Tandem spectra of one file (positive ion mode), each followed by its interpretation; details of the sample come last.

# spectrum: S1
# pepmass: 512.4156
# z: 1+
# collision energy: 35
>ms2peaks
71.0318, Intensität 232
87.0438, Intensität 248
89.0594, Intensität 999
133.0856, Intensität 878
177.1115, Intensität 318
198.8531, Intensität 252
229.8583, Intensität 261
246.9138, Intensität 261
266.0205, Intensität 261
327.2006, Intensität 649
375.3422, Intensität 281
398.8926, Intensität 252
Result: Likely formula C26H54O8 ([M+NH4]+, ion C26H58NO8+). Likely class: Organooxygen compounds. Observed at 5.1 min.
Chance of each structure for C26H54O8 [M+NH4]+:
Dodecylheptaglycol, CCCCCCCCCCCCOCCOCCOCCOCCOCCOCCOCCO 0.30
CCCCCCCCCCC(C)OCCOCCOCCOCCOCCOCCOCCO (in silico) 0.05
other 0.65

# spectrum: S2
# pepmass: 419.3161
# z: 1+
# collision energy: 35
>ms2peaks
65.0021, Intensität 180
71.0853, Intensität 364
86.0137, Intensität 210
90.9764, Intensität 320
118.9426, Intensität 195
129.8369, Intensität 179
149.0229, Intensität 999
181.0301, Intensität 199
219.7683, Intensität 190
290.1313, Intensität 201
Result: Ion formula C26H43O4+; adduct and structure open. Likely class: Benzene and substituted derivatives. Observed at 11.2 min.
Chance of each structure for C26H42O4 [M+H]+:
Diisononyl phthalate, CC(C)CCCCCCOC(=O)c1ccccc1C(=O)OCCCCCCC(C)C 0.26
bis(2,6-dimethylheptyl) benzene-1,2-dicarboxylate, CC(C)CCCC(C)COC(=O)c1ccccc1C(=O)OCC(C)CCCC(C)C 0.07
Dinonyl phthalate, CCCCCCCCCOC(=O)c1ccccc1C(=O)OCCCCCCCCC 0.05
Octyl decyl phthalate, CCCCCCCCCCOC(=O)c1ccccc1C(=O)OCCCCCCCC 0.05
bis(4,5-dimethylheptyl) benzene-1,2-dicarboxylate, CCC(C)C(C)CCCOC(=O)c1ccccc1C(=O)OCCCC(C)C(C)CC 0.03
other 0.54

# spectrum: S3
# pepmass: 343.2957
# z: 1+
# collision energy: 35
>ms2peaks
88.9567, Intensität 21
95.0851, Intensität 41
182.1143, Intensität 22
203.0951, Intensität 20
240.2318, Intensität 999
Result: Ion formula C19H39N2O3+; adduct and structure open. Likely class: Carboxylic acids and derivatives. Observed at 2.9 min.

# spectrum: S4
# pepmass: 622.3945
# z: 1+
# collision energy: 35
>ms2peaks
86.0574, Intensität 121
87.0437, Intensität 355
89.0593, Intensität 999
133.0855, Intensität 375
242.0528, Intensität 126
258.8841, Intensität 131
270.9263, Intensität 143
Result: Likely formula C27H56O14 ([M+NH4]+, ion C27H60NO14+). Likely class: Organooxygen compounds. Observed at 4.8 min.
Chance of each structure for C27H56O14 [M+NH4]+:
COCCOCCOCCOCCOCCOCCOCCOCCOCCOCCOCCOCCOCCO 0.30
CC(O)COCCOCCOCCOCCOCCOCCOCCOCCOCCOCCOCCOCCO (in silico) 0.04
other 0.66

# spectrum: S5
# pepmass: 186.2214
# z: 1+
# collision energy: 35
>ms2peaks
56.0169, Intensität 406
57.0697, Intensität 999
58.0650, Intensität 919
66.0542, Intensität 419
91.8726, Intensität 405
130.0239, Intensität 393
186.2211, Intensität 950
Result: Ion formula C12H28N+; adduct and structure open. Likely class: Organonitrogen compounds. Observed at 9.9 min.

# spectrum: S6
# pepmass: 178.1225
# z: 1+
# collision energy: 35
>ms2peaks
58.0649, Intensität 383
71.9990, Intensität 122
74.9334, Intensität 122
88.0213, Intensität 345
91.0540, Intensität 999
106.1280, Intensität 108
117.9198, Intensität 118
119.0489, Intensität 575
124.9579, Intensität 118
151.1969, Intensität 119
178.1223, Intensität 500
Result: Ion formula C11H16NO+; adduct and structure open. Observed at 2.9 min.
Chance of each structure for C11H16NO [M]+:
trimethyl(phenacyl)azanium, C[N+](C)(C)CC(=O)c1ccccc1 0.31
other 0.69

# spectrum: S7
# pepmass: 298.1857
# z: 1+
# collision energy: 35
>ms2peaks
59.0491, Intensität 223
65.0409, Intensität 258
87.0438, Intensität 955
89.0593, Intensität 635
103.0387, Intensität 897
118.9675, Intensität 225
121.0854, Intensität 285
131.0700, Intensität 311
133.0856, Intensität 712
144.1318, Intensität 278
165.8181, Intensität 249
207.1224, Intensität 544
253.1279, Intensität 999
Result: Likely formula C12H24O7 ([M+NH4]+, ion C12H28NO7+). Likely class: Carboxylic acids and derivatives. Observed at 3.3 min.
Chance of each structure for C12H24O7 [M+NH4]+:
CCOC(=O)COCCOCCOCCOCCO 0.48
other 0.52

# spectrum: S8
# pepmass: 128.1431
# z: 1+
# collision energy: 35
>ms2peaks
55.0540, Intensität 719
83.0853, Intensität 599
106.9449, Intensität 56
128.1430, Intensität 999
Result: Ion formula C8H18N+; adduct and structure open. Likely class: Organonitrogen compounds. Observed at 3.2 min.

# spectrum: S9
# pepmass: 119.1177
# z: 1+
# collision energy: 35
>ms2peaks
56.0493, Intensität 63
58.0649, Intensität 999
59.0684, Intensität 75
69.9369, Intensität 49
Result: Ion formula C5H15N2O+; adduct and structure open. Observed at 9.9 min.

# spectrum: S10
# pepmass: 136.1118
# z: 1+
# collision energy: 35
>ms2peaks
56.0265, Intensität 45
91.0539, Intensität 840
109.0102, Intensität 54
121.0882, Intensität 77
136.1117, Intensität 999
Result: Ion formula C9H14N+; adduct and structure open. Observed at 3.1 min.

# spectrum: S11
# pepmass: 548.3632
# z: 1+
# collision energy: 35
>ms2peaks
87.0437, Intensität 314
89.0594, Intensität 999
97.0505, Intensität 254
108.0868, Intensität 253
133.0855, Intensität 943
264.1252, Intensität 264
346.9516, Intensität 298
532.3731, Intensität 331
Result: Ion formula C24H54NO12+; adduct and structure open. Likely class: Organooxygen compounds. Observed at 10.4 min.

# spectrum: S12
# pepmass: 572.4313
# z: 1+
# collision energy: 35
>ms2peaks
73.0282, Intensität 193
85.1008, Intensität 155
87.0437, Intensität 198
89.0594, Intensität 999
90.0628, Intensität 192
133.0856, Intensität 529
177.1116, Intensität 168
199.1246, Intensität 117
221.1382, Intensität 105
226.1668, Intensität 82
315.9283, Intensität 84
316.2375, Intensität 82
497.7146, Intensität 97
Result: Likely formula C28H58O10 ([M+NH4]+, ion C28H62NO10+). Likely class: Organooxygen compounds. Observed at 6.7 min.
Chance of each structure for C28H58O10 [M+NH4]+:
CCCCCCCCCCOCCOCCOCCOCCOCCOCCOCCOCCOCCO 0.53
CC(C)CCCCCCCOCCOCCOCCOCCOCCOCCOCCOCCOCCO 0.04
other 0.43

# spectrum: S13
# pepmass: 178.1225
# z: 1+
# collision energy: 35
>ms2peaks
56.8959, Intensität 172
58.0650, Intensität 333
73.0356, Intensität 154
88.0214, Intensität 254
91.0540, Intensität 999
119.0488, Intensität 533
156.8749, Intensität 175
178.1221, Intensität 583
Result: Ion formula C11H16NO+; adduct and structure open. Observed at 7.5 min.
Chance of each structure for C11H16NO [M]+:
trimethyl(phenacyl)azanium, C[N+](C)(C)CC(=O)c1ccccc1 0.31
other 0.69

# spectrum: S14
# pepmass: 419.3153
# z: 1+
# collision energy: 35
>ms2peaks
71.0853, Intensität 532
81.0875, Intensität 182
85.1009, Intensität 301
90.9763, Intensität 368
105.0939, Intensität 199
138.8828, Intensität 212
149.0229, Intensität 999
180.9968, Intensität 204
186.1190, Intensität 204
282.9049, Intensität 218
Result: Ion formula C26H43O4+; adduct and structure open. Likely class: Benzene and substituted derivatives. Observed at 13.4 min.
Chance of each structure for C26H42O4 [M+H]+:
Diisononyl phthalate, CC(C)CCCCCCOC(=O)c1ccccc1C(=O)OCCCCCCC(C)C 0.26
Octyl decyl phthalate, CCCCCCCCCCOC(=O)c1ccccc1C(=O)OCCCCCCCC 0.05
other 0.69

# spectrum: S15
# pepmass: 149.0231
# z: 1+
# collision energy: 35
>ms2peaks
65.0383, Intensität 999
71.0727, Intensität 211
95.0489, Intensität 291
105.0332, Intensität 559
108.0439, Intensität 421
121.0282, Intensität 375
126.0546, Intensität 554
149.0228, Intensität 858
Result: Ion formula C8H5O3+; adduct and structure open. Observed at 14.7 min.

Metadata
Mass spectrometer: Obitrap ID-X Tribrid
Study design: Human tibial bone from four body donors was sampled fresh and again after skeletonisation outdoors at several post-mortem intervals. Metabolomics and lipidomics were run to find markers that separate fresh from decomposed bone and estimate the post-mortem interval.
Sample: method: HILIC, positive ESI, metabolomics; run type: blank
Data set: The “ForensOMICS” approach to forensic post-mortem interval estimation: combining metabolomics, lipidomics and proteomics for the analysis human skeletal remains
